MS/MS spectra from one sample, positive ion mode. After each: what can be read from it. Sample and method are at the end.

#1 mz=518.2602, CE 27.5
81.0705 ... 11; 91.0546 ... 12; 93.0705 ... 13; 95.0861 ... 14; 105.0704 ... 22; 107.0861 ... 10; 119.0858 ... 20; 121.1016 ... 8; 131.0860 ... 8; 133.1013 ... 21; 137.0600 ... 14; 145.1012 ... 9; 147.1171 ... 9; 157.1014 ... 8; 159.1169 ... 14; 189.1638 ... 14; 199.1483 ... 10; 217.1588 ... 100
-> Ion C24H40NO11+, likely [M+NH4]+ of C24H36O11; structure open.
Fragment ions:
- 217.1588: C15H21O+
- 199.1483: C15H19+
- 189.1638: C14H21+
- 159.1169: C12H15+
- 157.1014: C12H13+
- 147.1171: C11H15+
- 145.1012: C11H13+
- 137.0600: C8H9O2+
- 133.1013: C10H13+
- 131.0860: C10H11+
- 121.1016: C9H13+
- 119.0858: C9H11+
- 107.0861: C8H11+
- 105.0704: C8H9+
- 95.0861: C7H11+
- 93.0705: C7H9+
- 91.0546: C7H7+
- 81.0705: C6H9+

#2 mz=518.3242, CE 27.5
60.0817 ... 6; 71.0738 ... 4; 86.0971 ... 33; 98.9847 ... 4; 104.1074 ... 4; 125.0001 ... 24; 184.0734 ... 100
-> LPC 18:3, C26H48NO7P, [M+H]+; lysophosphatidylcholine by its class-specific fragments.
Fragment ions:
- 184.0734: C5H15NO4P+
- 125.0001: C2H6O4P+
- 98.9847: H4O4P+
- 86.0971: C5H12N+
- 60.0817: C3H10N+

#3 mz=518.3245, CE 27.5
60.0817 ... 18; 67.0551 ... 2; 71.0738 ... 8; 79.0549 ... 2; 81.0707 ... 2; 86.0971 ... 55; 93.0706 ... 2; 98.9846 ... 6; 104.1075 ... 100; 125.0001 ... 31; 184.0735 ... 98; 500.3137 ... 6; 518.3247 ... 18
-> [M+H]+ of LPC 18:3, C26H48NO7P (rule-based lipid annotation).
Fragment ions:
- 518.3247: C26H49NO7P+ precursor
- 500.3137: C26H47NO6P+ loss of H2O
- 184.0735: C5H15NO4P+
- 125.0001: C2H6O4P+
- 104.1075: C5H14NO+
- 98.9846: H4O4P+
- 86.0971: C5H12N+
- 60.0817: C3H10N+

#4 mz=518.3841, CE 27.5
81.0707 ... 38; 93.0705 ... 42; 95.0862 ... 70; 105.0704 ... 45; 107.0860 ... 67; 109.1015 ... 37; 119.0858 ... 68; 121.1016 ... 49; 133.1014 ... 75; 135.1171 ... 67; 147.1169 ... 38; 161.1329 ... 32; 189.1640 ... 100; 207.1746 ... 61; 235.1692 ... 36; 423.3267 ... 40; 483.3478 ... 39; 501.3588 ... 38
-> Ion C31H52NO5+, likely [M+NH4]+ of C31H48O5; structure open.
Fragment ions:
- 501.3588: C31H49O5+ loss of NH3
- 483.3478: C31H47O4+ loss of H2O + NH3
- 423.3267: C29H43O2+ loss of C2H9NO3
- 235.1692: C15H23O2+
- 207.1746: C14H23O+
- 189.1640: C14H21+
- 161.1329: C12H17+
- 147.1169: C11H15+
- 135.1171: C10H15+
- 133.1014: C10H13+
- 121.1016: C9H13+
- 119.0858: C9H11+
- 109.1015: C8H13+
- 107.0860: C8H11+
- 105.0704: C8H9+
- 95.0862: C7H11+
- 93.0705: C7H9+
- 81.0707: C6H9+

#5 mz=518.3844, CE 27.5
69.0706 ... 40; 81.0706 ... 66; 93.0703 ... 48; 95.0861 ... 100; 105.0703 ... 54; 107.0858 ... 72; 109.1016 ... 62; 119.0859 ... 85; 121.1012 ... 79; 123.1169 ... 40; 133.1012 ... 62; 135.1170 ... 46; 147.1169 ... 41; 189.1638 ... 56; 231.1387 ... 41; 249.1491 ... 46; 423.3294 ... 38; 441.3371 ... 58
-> Ion C31H52NO5+, likely [M+NH4]+ of C31H48O5; structure open.
Fragment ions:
- 441.3371: C29H45O3+ loss of C2H7NO2
- 249.1491: C15H21O3+
- 231.1387: C15H19O2+
- 189.1638: C14H21+
- 147.1169: C11H15+
- 135.1170: C10H15+
- 133.1012: C10H13+
- 123.1169: C9H15+
- 121.1012: C9H13+
- 119.0859: C9H11+
- 109.1016: C8H13+
- 107.0858: C8H11+
- 105.0703: C8H9+
- 95.0861: C7H11+
- 93.0703: C7H9+
- 81.0706: C6H9+
- 69.0706: C5H9+

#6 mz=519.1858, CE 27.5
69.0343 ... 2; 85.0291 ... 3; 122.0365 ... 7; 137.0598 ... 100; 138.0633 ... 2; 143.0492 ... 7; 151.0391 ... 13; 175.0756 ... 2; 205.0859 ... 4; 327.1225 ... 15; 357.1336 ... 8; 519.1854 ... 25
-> Composition C26H31O11+; not identified further.
Fragment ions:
- 519.1854: C26H31O11+ precursor
- 357.1336: C20H21O6+
- 327.1225: C19H19O5+
- 151.0391: C8H7O3+
- 143.0492: C10H7O+
- 137.0598: C8H9O2+

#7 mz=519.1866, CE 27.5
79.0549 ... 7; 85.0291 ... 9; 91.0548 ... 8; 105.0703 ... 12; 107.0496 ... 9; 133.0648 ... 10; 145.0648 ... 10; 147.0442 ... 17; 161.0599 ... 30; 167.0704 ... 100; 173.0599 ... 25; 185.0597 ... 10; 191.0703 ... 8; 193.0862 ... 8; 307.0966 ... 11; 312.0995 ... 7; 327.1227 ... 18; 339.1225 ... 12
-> Ion formula probably C26H31O11+.
Fragment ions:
- 339.1225: C20H19O5+
- 327.1227: C19H19O5+
- 307.0966: C19H15O4+
- 193.0862: C11H13O3+
- 191.0703: C11H11O3+
- 185.0597: C12H9O2+
- 173.0599: C11H9O2+
- 167.0704: C9H11O3+
- 161.0599: C10H9O2+
- 147.0442: C9H7O2+
- 145.0648: C10H9O+
- 133.0648: C9H9O+
- 107.0496: C7H7O+
- 105.0703: C8H9+
- 91.0548: C7H7+
- 85.0291: C4H5O2+
- 79.0549: C6H7+

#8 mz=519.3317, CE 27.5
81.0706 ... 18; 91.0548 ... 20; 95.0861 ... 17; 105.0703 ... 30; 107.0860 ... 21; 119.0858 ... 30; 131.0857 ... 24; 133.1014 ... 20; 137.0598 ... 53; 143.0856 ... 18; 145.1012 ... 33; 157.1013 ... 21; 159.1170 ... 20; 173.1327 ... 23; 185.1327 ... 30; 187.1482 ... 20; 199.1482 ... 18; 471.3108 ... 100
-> Ion C30H47O7+, likely [M+H]+ of C30H46O7; structure open.
Fragment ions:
- 471.3108: C29H43O5+ loss of CH4O2
- 199.1482: C15H19+
- 187.1482: C14H19+
- 185.1327: C14H17+
- 173.1327: C13H17+
- 159.1170: C12H15+
- 157.1013: C12H13+
- 145.1012: C11H13+
- 143.0856: C11H11+
- 137.0598: C8H9O2+
- 133.1014: C10H13+
- 131.0857: C10H11+
- 119.0858: C9H11+
- 107.0860: C8H11+
- 105.0703: C8H9+
- 95.0861: C7H11+
- 91.0548: C7H7+
- 81.0706: C6H9+

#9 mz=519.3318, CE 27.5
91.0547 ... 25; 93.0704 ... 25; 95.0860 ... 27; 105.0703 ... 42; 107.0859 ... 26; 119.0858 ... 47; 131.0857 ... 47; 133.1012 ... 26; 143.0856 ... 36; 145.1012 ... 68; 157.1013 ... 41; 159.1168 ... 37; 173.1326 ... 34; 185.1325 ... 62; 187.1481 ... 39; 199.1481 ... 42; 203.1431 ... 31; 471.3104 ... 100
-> Ion C30H47O7+, likely [M+H]+ of C30H46O7; structure open.
Fragment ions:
- 471.3104: C29H43O5+ loss of CH4O2
- 203.1431: C14H19O+
- 199.1481: C15H19+
- 187.1481: C14H19+
- 185.1325: C14H17+
- 173.1326: C13H17+
- 159.1168: C12H15+
- 157.1013: C12H13+
- 145.1012: C11H13+
- 143.0856: C11H11+
- 133.1012: C10H13+
- 131.0857: C10H11+
- 119.0858: C9H11+
- 107.0859: C8H11+
- 105.0703: C8H9+
- 95.0860: C7H11+
- 93.0704: C7H9+
- 91.0547: C7H7+

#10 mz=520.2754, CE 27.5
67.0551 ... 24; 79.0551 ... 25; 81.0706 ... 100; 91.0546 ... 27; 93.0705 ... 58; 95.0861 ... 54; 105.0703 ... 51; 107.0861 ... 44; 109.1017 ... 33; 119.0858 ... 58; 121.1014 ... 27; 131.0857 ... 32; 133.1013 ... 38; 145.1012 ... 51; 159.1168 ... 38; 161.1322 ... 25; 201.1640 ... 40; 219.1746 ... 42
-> Ion C24H42NO11+, likely [M+NH4]+ of C24H38O11; structure open.
Fragment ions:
- 219.1746: C15H23O+
- 201.1640: C15H21+
- 161.1322: C12H17+
- 159.1168: C12H15+
- 145.1012: C11H13+
- 133.1013: C10H13+
- 131.0857: C10H11+
- 121.1014: C9H13+
- 119.0858: C9H11+
- 109.1017: C8H13+
- 107.0861: C8H11+
- 105.0703: C8H9+
- 95.0861: C7H11+
- 93.0705: C7H9+
- 91.0546: C7H7+
- 81.0706: C6H9+
- 79.0551: C6H7+
- 67.0551: C5H7+

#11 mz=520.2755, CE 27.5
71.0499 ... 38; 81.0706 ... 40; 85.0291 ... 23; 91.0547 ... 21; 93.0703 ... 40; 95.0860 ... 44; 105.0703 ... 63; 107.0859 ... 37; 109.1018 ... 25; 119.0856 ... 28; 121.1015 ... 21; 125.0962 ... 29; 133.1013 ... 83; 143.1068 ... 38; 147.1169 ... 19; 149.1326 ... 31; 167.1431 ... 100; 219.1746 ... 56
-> Ion C24H42NO11+, likely [M+NH4]+ of C24H38O11; structure open.
Fragment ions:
- 219.1746: C15H23O+
- 167.1431: C11H19O+
- 149.1326: C11H17+
- 147.1169: C11H15+
- 143.1068: C8H15O2+
- 133.1013: C10H13+
- 125.0962: C8H13O+
- 121.1015: C9H13+
- 119.0856: C9H11+
- 109.1018: C8H13+
- 107.0859: C8H11+
- 105.0703: C8H9+
- 95.0860: C7H11+
- 93.0703: C7H9+
- 91.0547: C7H7+
- 85.0291: C4H5O2+
- 81.0706: C6H9+
- 71.0499: C4H7O+

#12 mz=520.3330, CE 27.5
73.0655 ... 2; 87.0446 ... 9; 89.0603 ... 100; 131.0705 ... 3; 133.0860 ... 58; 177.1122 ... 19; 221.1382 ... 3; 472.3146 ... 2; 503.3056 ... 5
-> Neutral formula C22H46O12 ([M+NH4]+); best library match undecaethylene glycol, SMILES OCCOCCOCCOCCOCCOCCOCCOCCOCCOCCOCCO.
Fragment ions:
- 221.1382: C10H21O5+ (piece *CCOCCOCCOCCOCCO)
- 177.1122: C8H17O4+ (piece *CCOCCOCCOCCO)
- 133.0860: C6H13O3+ (piece *CCOCCOCCO)
- 131.0705: C6H11O3+
- 89.0603: C4H9O2+ (piece *CCOCCO)
- 87.0446: C4H7O2+
- 73.0655: C4H9O+

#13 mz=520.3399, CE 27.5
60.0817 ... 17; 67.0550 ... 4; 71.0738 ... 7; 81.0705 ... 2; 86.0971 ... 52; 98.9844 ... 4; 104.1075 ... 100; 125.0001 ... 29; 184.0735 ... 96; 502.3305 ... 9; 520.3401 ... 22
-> lysophosphatidylcholine; LPC 18:2; C26H50NO7P; [M+H]+.
Fragment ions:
- 520.3401: C26H51NO7P+ precursor
- 502.3305: C26H49NO6P+ loss of H2O
- 184.0735: C5H15NO4P+
- 125.0001: C2H6O4P+
- 104.1075: C5H14NO+
- 98.9844: H4O4P+
- 86.0971: C5H12N+
- 60.0817: C3H10N+

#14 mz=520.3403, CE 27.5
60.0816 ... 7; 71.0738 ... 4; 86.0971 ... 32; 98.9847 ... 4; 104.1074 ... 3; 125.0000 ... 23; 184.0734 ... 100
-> lysophosphatidylcholine; LPC 18:2; C26H50NO7P; [M+H]+. Double-bond position and branching are not determined.
Fragment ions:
- 184.0734: C5H15NO4P+
- 125.0000: C2H6O4P+
- 98.9847: H4O4P+
- 86.0971: C5H12N+
- 60.0816: C3H10N+

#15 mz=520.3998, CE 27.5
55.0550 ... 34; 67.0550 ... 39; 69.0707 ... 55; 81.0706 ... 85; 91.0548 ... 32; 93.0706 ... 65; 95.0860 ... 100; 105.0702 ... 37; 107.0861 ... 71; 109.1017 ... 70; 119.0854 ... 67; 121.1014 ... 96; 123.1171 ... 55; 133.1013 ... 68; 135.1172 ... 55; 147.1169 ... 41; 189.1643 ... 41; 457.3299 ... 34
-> Level 3: related to the [M+NH4]+ ion of alisol A 24-acetate, CC(=O)OC(C(O)CC(C)C1=C2CC(O)C3C4(C)CCC(=O)C(C)(C)C4CCC3(C)C2(C)CC1)C(C)(C)O, with -CH2O (-30.0106 Da). (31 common, 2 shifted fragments) Formula C31H50O5, [M+NH4]+. The formula is firmer than the structure.
Fragment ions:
- 189.1643: C14H21+
- 147.1169: C11H15+
- 135.1172: C10H15+
- 133.1013: C10H13+
- 123.1171: C9H15+
- 121.1014: C9H13+
- 119.0854: C9H11+
- 109.1017: C8H13+
- 107.0861: C8H11+
- 105.0702: C8H9+
- 95.0860: C7H11+
- 93.0706: C7H9+
- 91.0548: C7H7+
- 81.0706: C6H9+
- 69.0707: C5H9+
- 67.0550: C5H7+
- 55.0550: C4H7+

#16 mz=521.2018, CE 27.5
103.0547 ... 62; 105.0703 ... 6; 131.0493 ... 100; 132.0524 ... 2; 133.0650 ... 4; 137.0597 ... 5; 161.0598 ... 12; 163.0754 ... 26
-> Composition C26H33O11+; not identified further.
Fragment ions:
- 163.0754: C10H11O2+
- 161.0598: C10H9O2+
- 137.0597: C8H9O2+
- 133.0650: C9H9O+
- 131.0493: C9H7O+
- 105.0703: C8H9+
- 103.0547: C8H7+

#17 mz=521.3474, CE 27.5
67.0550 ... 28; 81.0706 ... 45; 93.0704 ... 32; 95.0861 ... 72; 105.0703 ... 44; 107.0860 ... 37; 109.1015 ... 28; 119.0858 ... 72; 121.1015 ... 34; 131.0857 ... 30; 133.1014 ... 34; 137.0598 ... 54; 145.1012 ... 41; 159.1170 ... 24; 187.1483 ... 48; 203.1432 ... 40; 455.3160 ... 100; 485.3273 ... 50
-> Ion C30H49O7+, likely [M+H]+ of C30H48O7; structure open. Likely class: Steroids and steroid derivatives.
Structure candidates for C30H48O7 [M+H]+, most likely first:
- Platicodigenin, CC1(C)CCC2(C(=O)O)C(O)CC3(C)C(=CCC4C5(C)CC(O)C(O)C(CO)(CO)C5CCC43C)C2C1 (45%)
- CC1(C)CCC2(C(=O)O)CCC3(C)C(=CCC4C5(C)CC(O)C(O)C(CO)(CO)C5CCC43C)C2C1O (7%)
- CC1CCC2(C(=O)O)CCC3(C)C(=CCC4C5(C)CC(O)C(O)(O)C(C)(CO)C5CCC43C)C2C1(C)O (3%)
- CC1CCC23CCC4(C)C5(C)CCC6C(C)(CC(O)C(O)C6(CO)CO)C5CC(O)C4(OC2=O)C3C1C (3%)
- none of these (42%)
Fragment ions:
- 485.3273: C30H45O5+ loss of 2 H2O
- 455.3160: C29H43O4+ loss of CH6O3
- 203.1432: C14H19O+
- 187.1483: C14H19+
- 159.1170: C12H15+
- 145.1012: C11H13+
- 137.0598: C8H9O2+
- 133.1014: C10H13+
- 131.0857: C10H11+
- 121.1015: C9H13+
- 119.0858: C9H11+
- 109.1015: C8H13+
- 107.0860: C8H11+
- 105.0703: C8H9+
- 95.0861: C7H11+
- 93.0704: C7H9+
- 81.0706: C6H9+
- 67.0550: C5H7+

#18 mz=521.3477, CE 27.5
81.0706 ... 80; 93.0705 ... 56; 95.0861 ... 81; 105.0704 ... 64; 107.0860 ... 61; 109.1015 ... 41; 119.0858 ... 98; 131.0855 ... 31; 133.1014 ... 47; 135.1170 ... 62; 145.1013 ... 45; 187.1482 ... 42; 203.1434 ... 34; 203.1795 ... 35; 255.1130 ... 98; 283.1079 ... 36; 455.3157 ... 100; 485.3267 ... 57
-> Ion C30H49O7+, likely [M+H]+ of C30H48O7; structure open. Likely class: Steroids and steroid derivatives.
Structure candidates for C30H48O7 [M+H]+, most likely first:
- Platicodigenin, CC1(C)CCC2(C(=O)O)C(O)CC3(C)C(=CCC4C5(C)CC(O)C(O)C(CO)(CO)C5CCC43C)C2C1 (43%)
- CC1(C)CCC2(C(=O)O)CCC3(C)C(=CCC4C5(C)CC(O)C(O)C(CO)(CO)C5CCC43C)C2C1O (7%)
- CC1CCC2(C(=O)O)CCC3(C)C(=CCC4C5(C)CC(O)C(O)(O)C(C)(CO)C5CCC43C)C2C1(C)O (3%)
- CC1CCC23CCC4(C)C5(C)CCC6C(C)(CC(O)C(O)C6(CO)CO)C5CC(O)C4(OC2=O)C3C1C (3%)
- none of these (44%)
Fragment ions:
- 485.3267: C30H45O5+ loss of 2 H2O
- 455.3157: C29H43O4+ loss of CH6O3
- 203.1795: C15H23+
- 203.1434: C14H19O+
- 187.1482: C14H19+
- 145.1013: C11H13+
- 135.1170: C10H15+
- 133.1014: C10H13+
- 131.0855: C10H11+
- 119.0858: C9H11+
- 109.1015: C8H13+
- 107.0860: C8H11+
- 105.0704: C8H9+
- 95.0861: C7H11+
- 93.0705: C7H9+
- 81.0706: C6H9+

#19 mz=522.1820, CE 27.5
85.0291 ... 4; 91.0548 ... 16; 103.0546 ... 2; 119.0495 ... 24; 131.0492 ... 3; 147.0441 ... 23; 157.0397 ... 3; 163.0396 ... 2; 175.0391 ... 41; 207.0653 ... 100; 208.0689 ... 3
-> C21H32NO14+ fits the precursor and fragments; [M+NH4]+ of C21H28O14. Structure not assigned.
Fragment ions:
- 207.0653: C11H11O4+
- 175.0391: C10H7O3+
- 147.0441: C9H7O2+
- 119.0495: C8H7O+
- 91.0548: C7H7+

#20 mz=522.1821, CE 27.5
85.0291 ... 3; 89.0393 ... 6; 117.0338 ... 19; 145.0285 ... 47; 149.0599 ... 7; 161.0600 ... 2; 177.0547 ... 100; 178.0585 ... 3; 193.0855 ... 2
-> Ion formula probably C21H32NO14+.
Fragment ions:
- 177.0547: C10H9O3+
- 149.0599: C9H9O2+
- 145.0285: C9H5O2+
- 117.0338: C8H5O+
- 89.0393: C7H5+

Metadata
Source given for the study: Platycodon grandiflorus
Acquired on: Q Exactive
Study: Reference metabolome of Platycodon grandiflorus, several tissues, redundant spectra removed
